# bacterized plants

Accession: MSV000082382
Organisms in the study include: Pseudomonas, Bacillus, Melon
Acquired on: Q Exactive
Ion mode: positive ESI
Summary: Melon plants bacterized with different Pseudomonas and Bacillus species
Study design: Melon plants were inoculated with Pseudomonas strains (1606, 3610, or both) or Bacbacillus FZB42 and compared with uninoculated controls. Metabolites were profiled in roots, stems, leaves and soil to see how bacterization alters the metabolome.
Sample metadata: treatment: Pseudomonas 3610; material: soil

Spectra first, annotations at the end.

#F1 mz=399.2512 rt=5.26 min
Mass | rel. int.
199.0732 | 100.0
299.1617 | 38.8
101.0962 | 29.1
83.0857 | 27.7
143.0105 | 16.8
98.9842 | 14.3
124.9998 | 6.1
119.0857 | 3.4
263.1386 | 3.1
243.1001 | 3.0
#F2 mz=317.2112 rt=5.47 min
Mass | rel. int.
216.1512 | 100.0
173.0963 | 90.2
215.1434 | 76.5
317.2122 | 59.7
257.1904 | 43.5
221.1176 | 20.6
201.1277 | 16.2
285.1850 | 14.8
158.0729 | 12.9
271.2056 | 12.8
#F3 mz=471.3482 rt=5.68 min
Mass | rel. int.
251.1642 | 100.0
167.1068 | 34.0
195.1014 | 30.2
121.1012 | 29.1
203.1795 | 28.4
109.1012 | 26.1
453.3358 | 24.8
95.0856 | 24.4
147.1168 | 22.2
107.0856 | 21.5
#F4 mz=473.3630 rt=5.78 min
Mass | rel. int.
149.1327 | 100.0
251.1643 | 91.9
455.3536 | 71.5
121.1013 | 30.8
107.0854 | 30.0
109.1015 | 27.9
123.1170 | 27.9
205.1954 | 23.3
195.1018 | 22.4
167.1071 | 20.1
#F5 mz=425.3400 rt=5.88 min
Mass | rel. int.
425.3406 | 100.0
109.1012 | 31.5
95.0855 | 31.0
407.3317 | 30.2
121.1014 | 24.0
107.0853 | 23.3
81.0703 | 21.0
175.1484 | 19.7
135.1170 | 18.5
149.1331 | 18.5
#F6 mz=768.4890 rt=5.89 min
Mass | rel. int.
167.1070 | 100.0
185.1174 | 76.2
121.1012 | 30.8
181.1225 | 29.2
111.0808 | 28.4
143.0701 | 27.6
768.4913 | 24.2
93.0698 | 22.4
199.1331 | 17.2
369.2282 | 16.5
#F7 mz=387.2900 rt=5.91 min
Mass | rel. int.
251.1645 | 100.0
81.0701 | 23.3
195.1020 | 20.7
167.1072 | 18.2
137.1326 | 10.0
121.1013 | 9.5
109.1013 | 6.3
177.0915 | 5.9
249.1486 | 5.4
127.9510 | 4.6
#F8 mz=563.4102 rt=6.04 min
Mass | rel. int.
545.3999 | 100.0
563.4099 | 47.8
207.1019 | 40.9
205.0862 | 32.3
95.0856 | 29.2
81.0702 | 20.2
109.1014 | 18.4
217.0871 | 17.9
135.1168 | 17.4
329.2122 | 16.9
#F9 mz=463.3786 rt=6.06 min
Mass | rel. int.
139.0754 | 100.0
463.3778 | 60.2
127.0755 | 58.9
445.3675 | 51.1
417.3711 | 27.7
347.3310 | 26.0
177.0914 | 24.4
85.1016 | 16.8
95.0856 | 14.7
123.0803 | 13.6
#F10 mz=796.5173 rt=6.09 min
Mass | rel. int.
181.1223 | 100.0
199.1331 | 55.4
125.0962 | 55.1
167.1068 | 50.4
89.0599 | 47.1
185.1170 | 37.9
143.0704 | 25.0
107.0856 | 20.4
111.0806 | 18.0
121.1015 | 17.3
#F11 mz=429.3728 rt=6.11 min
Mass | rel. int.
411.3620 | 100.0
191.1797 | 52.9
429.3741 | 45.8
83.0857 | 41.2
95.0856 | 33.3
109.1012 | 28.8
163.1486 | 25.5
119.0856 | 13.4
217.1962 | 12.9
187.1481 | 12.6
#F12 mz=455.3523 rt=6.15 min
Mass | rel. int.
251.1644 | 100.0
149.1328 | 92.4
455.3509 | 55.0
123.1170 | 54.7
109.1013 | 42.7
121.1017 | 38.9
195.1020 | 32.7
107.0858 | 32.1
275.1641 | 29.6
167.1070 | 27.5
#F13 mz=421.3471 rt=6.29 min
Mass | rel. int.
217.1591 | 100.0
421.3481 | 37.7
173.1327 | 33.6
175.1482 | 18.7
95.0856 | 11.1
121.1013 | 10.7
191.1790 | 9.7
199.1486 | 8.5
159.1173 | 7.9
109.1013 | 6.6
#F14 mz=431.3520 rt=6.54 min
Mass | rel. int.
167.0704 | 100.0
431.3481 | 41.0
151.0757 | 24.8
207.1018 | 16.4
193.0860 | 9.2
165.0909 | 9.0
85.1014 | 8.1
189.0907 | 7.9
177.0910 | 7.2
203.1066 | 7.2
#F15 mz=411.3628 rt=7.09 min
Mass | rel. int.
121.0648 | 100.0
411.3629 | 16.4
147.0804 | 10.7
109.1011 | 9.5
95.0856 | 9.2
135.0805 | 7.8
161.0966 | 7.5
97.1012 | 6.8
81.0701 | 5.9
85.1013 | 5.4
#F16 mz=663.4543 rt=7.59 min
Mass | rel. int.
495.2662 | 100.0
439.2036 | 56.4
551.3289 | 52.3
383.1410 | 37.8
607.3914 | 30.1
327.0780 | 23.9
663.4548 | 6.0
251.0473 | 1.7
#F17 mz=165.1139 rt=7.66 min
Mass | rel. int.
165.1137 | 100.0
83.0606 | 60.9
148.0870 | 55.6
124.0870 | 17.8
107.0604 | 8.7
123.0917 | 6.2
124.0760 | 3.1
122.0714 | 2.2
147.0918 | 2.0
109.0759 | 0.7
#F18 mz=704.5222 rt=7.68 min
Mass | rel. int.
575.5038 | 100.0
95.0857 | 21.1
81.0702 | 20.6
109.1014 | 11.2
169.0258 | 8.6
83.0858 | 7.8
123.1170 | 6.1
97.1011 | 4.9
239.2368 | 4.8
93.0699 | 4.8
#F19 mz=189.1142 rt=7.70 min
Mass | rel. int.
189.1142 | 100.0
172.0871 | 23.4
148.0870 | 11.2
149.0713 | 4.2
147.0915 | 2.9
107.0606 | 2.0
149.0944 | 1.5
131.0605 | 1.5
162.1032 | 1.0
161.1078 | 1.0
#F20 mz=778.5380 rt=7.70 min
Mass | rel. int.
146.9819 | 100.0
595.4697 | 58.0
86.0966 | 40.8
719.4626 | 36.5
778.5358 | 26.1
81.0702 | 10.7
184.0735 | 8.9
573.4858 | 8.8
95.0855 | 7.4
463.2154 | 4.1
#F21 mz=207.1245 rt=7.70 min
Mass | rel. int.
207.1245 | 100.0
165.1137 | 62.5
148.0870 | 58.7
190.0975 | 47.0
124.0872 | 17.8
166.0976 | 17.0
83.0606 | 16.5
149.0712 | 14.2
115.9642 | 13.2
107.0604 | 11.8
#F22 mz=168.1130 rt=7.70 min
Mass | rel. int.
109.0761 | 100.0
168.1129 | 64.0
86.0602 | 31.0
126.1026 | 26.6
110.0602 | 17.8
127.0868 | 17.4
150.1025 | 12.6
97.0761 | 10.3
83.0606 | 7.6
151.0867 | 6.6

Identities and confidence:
F1 (399.2512): Neutral formula C18H39O7P ([M+H]+); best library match Tri(butoxyethyl)phosphate, SMILES CCCCOCCOP(=O)(OCCOCCCC)OCCOCCCC. Class: Organic acids and derivatives > Organic phosphoric acids and derivatives.
Assigned peaks: 83.0857: C6H11+; 98.9842: H4O4P+; 101.0962: C6H13O+; 124.9998: C2H6O4P+; 143.0105: C2H8O5P+; 199.0732: C6H16O5P+; 243.1001: C8H20O6P+; 299.1617: C12H28O6P+
F2 (317.2112): Composition C20H29O3+; not identified further.
Assigned peaks: 158.0729: C11H10O+•; 173.0963: C12H13O+; 201.1277: C14H17O+; 215.1434: C15H19O+; 216.1512: C15H20O+•; 221.1176: C13H17O3+ (loss of C7H12); 257.1904: C18H25O+ (loss of C2H4O2); 271.2056: C19H27O+ (loss of CH2O2); 285.1850: C19H25O2+ (loss of CH4O); 317.2122: C20H29O3+ (precursor)
F3 (471.3482): Composition C30H47O4+; not identified further.
Assigned peaks: 95.0856: C7H11+; 107.0856: C8H11+; 109.1012: C8H13+; 147.1168: C11H15+; 167.1068: C10H15O2+; 195.1014: C11H15O3+; 203.1795: C15H23+; 251.1642: C15H23O3+; 453.3358: C30H45O3+ (loss of H2O)
F4 (473.3630): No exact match. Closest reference: Asiatic Acid, CC1CCC2(C(=O)O)CCC3(C)C(=CCC4C5(C)CC(O)C(O)C(C)(CO)C5CCC43C)C2C1C ([M+H-H2O]+ 471.3469), shifted by +2.0157 (+H2). 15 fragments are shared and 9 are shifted. That gives C30H49O4+. The scaffold is a hypothesis.
Assigned peaks: 107.0854: C8H11+; 109.1015: C8H13+; 123.1170: C9H15+; 149.1327: C11H17+; 167.1071: C10H15O2+; 195.1018: C11H15O3+; 205.1954: C15H25+; 251.1643: C15H23O3+; 455.3536: C30H47O3+ (loss of H2O)
F5 (425.3400): Composition C29H45O2+; not identified further. Class: Steroids and steroid derivatives.
Assigned peaks: 81.0703: C6H9+; 95.0855: C7H11+; 107.0853: C8H11+; 109.1012: C8H13+; 135.1170: C10H15+; 149.1331: C11H17+; 175.1484: C13H19+; 407.3317: C29H43O+ (loss of H2O); 425.3406: C29H45O2+ (precursor)
F6 (768.4890): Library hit: Monactin; C41H66O12; [M+NH4]+; CCC1CC2CCC(O2)C(C)C(=O)OC(C)CC2CCC(O2)C(C)C(=O)OC(C)CC2CCC(O2)C(C)C(=O)OC(C)CC2CCC(O2)C(C)C(=O)O1. Belongs to Macrolides and analogues.
Assigned peaks: 93.0698: C7H9+; 111.0808: C7H11O+; 143.0701: C7H11O3+; 167.1070: C10H15O2+; 181.1225: C11H17O2+; 185.1174: C10H17O3+; 199.1331: C11H19O3+; 369.2282: C20H33O6+; 768.4913: C41H70NO12+ (precursor)
F7 (387.2900): Ion C25H39O3+, likely [M+H]+ of C25H38O3; structure open.
Candidates for C25H38O3 [M+H]+, with the chance of each: CC(C)CC(CC1=CCC2CC1C2(C)C)C1C(=O)C(C)(C)C(=O)C(C)(C)C1=O, p=0.15; C=CC1(CCC=C(C)C)CC(CC(C)C)C2=C(O1)C(C)(C)C(=O)C(C)(C)C2=O, p=0.09; CC(C)CC1CC2(CCC3CC2C3(C)C)OC2=C1C(=O)C(C)(C)C(=O)C2(C)C, p=0.08; CC(C)CC1CC2(CC3CC(C2)C3(C)C)OC2=C1C(=O)C(C)(C)C(=O)C2(C)C, p=0.06; CC(C)CC1C2=C(OC3(C)C=CC(C(C)C)CC13)C(C)(C)C(=O)C(C)(C)C2=O, p=0.05; none of these, p=0.57
Assigned peaks: 81.0701: C6H9+; 109.1013: C8H13+; 137.1326: C10H17+; 167.1072: C10H15O2+; 177.0915: C11H13O2+; 195.1020: C11H15O3+; 249.1486: C15H21O3+; 251.1645: C15H23O3+
F8 (563.4102): Composition C37H55O4+; not identified further. (p = 0.99).
Assigned peaks: 81.0702: C6H9+; 95.0856: C7H11+; 109.1014: C8H13+; 135.1168: C10H15+; 205.0862: C12H13O3+; 207.1019: C12H15O3+; 217.0871: C13H13O3+; 329.2122: C21H29O3+; 545.3999: C37H53O3+ (loss of H2O); 563.4099: C37H55O4+ (precursor)
F9 (463.3786): Composition C29H51O4+; not identified further. (p = 0.99).
Assigned peaks: 85.1016: C6H13+; 95.0856: C7H11+; 123.0803: C8H11O+; 127.0755: C7H11O2+; 139.0754: C8H11O2+; 177.0914: C11H13O2+; 347.3310: C24H43O+; 417.3711: C28H49O2+ (loss of CH2O2); 445.3675: C29H49O3+ (loss of H2O); 463.3778: C29H51O4+ (precursor)
F10 (796.5173): C43H70O12, [M+NH4]+: Trinactin or an isomer (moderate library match). CCC1CC2CCC(O2)C(C)C(=O)OC(CC)CC2CCC(O2)C(C)C(=O)OC(CC)CC2CCC(O2)C(C)C(=O)OC(C)CC2CCC(O2)C(C)C(=O)O1. (Phenylpropanoids and polyketides > Macrolides and analogues).
Assigned peaks: 107.0856: C8H11+; 111.0806: C7H11O+; 125.0962: C8H13O+; 143.0704: C7H11O3+; 167.1068: C10H15O2+; 181.1223: C11H17O2+; 185.1170: C10H17O3+; 199.1331: C11H19O3+
F11 (429.3728): Ion C29H49O2+, likely [M+H]+ of C29H48O2; structure open. (p = 0.91).
Candidates for C29H48O2 [M+H]+, with the chance of each: CC1(C)CCCC2(C)C1CCC1(C)C2CCC2(O)C3(C)CCC(C4CO4)C3CCC12C, p=0.07; 29-Nor-20-oxolupeol, CC(=O)C1CCC2(C)CCC3(C)C(CCC4C5(C)CCC(O)C(C)(C)C5CCC43C)C12, p=0.06; CC1(C)CCCC2(C)C1CCC1(C)C2CCC2C3(C)CCC(=O)C(C)(O)C3CCC21C, p=0.05; CC1CCC2(O)CCC3(C)C(=CCC4C5(C)CCC(O)C(C)(C)C5CCC43C)C2C1C, p=0.03; none of these, p=0.79
Assigned peaks: 83.0857: C6H11+; 95.0856: C7H11+; 109.1012: C8H13+; 119.0856: C9H11+; 163.1486: C12H19+; 187.1481: C14H19+; 191.1797: C14H23+; 217.1962: C16H25+; 411.3620: C29H47O+ (loss of H2O); 429.3741: C29H49O2+ (precursor)
F12 (455.3523): Composition C30H47O3+; not identified further.
Candidates for C30H46O3 [M+H]+, with the chance of each: CC1=CCCC2(CC(CC(C)C)C3=C(O2)C(C)(C)C(=O)C(C)(C)C3=O)C2CC(C)(C)C2CC1, p=0.20; C=C1CCCC2(C)OC3=C(C(=O)C(C)(C)C(=O)C3(C)C)C(CC(C)C)C2CC2C1CC2(C)C, p=0.16; CC(C)CC1C2=C(OC3(C)C=C4C(C(C)C)CCC(C)C4CC13)C(C)(C)C(=O)C(C)(C)C2=O, p=0.12; C=C1CCC2C(CC(C)C)C3=C(OC2(C)CCC2C1CC2(C)C)C(C)(C)C(=O)C(C)(C)C3=O, p=0.07; none of these, p=0.45
Assigned peaks: 107.0858: C8H11+; 109.1013: C8H13+; 123.1170: C9H15+; 149.1328: C11H17+; 167.1070: C10H15O2+; 195.1020: C11H15O3+; 251.1644: C15H23O3+; 275.1641: C17H23O3+; 455.3509: C30H47O3+ (precursor)
F13 (421.3471): Composition C30H45O+; not identified further. (p = 0.98).
Assigned peaks: 95.0856: C7H11+; 109.1013: C8H13+; 159.1173: C12H15+; 173.1327: C13H17+; 175.1482: C13H19+; 191.1790: C14H23+; 199.1486: C15H19+; 217.1591: C15H21O+; 421.3481: C30H45O+ (precursor)
F14 (431.3520): Composition C28H47O3+; not identified further. Class: Prenol lipids. (p = 0.99).
Assigned peaks: 85.1014: C6H13+; 151.0757: C9H11O2+; 165.0909: C10H13O2+; 167.0704: C9H11O3+; 177.0910: C11H13O2+; 189.0907: C12H13O2+; 193.0860: C11H13O3+; 203.1066: C13H15O2+; 207.1018: C12H15O3+; 431.3481: C28H47O3+ (precursor)
F15 (411.3628): Composition C29H47O+; not identified further. (p = 1.00).
Candidates for C29H46O [M+H]+, with the chance of each: stigmast-1,4-dien-3-one, CCC(CCC(C)C1CCC2C3CCC4=CC(=O)C=CC4(C)C3CCC12C)C(C)C, p=0.40; 5DFB5B8A-B23B-476A-A16D-E3081D5A7195, CCC(CCC(C)C1CCC2C3CCC4=CC=CC(=O)C4(C)C3CCC12C)C(C)C, p=0.04; none of these, p=0.56
Assigned peaks: 81.0701: C6H9+; 85.1013: C6H13+; 95.0856: C7H11+; 97.1012: C7H13+; 109.1011: C8H13+; 121.0648: C8H9O+; 135.0805: C9H11O+; 147.0804: C10H11O+; 161.0966: C11H13O+; 411.3629: C29H47O+ (precursor)
F16 (663.4543): Tris(2,4-di-tert-butylphenyl)phosphate, C42H63O4P, [M+H]+, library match (level 2). SMILES CC(C)(C)c1ccc(OP(=O)(Oc2ccc(C(C)(C)C)cc2C(C)(C)C)Oc2ccc(C(C)(C)C)cc2C(C)(C)C)c(C(C)(C)C)c1 Isomers are not excluded. (Organic phosphoric acids and derivatives).
Assigned peaks: 383.1410: C22H24O4P+; 439.2036: C26H32O4P+; 495.2662: C30H40O4P+; 551.3289: C34H48O4P+; 607.3914: C38H56O4P+ (loss of C4H8); 663.4548: C42H64O4P+ (precursor)
F17 (165.1139): Composition C8H13N4+; not identified further.
Assigned peaks: 83.0606: C4H7N2+ (loss of C4H6N2); 107.0604: C6H7N2+ (loss of C2H6N2); 123.0917: C7H11N2+ (loss of CH2N2); 124.0870: C6H10N3+ (loss of C2H3N); 148.0870: C8H10N3+ (loss of NH3); 165.1137: C8H13N4+ (precursor)
F18 (704.5222): Composition C38H75NO8P+; not identified further. Class: Glycerophospholipids.
Assigned peaks: 81.0702: C6H9+; 83.0858: C6H11+; 93.0699: C7H9+; 95.0857: C7H11+; 97.1011: C7H13+; 109.1014: C8H13+; 123.1170: C9H15+; 169.0258: C4H10O5P+; 239.2368: C16H31O+; 575.5038: C37H67O4+
F19 (189.1142): Composition C10H13N4+; not identified further. (p = 1.00).
Assigned peaks: 107.0606: C6H7N2+ (loss of C4H6N2); 131.0605: C8H7N2+ (loss of C2H6N2); 147.0915: C9H11N2+ (loss of CH2N2); 148.0870: C8H10N3+ (loss of C2H3N); 162.1032: C9H12N3+ (loss of HCN); 172.0871: C10H10N3+ (loss of NH3); 189.1142: C10H13N4+ (precursor)
F20 (778.5380): Ion C42H78NNaO8P+, likely [M+Na]+ of C42H78NO8P; structure open. Class: Glycerophospholipids. (p = 0.95).
Assigned peaks: 81.0702: C6H9+; 86.0966: C5H12N+; 95.0855: C7H11+; 146.9819: C2H5NaO4P+; 719.4626: C39H69NaO8P+ (loss of C3H9N); 778.5358: C42H78NNaO8P+ (precursor)
F21 (207.1245): Composition C10H15N4O+; not identified further.
Assigned peaks: 83.0606: C4H7N2+; 107.0604: C6H7N2+; 124.0872: C6H10N3+ (loss of C4H5NO); 148.0870: C8H10N3+ (loss of C2H5NO); 149.0712: C8H9N2O+ (loss of C2H6N2); 165.1137: C8H13N4+ (loss of C2H2O); 166.0976: C8H12N3O+ (loss of C2H3N); 190.0975: C10H12N3O+ (loss of NH3); 207.1245: C10H15N4O+ (precursor)
F22 (168.1130): Ion C8H14N3O+, likely [M+H]+ of C8H13N3O; structure open.
Assigned peaks: 83.0606: C4H7N2+ (loss of C4H7NO); 86.0602: C4H8NO+ (loss of C4H6N2); 97.0761: C5H9N2+ (loss of C3H5NO); 109.0761: C6H9N2+ (loss of C2H5NO); 110.0602: C6H8NO+ (loss of C2H6N2); 126.1026: C6H12N3+ (loss of C2H2O); 127.0868: C6H11N2O+ (loss of C2H3N); 150.1025: C8H12N3+ (loss of H2O); 151.0867: C8H11N2O+ (loss of NH3); 168.1129: C8H14N3O+ (precursor)
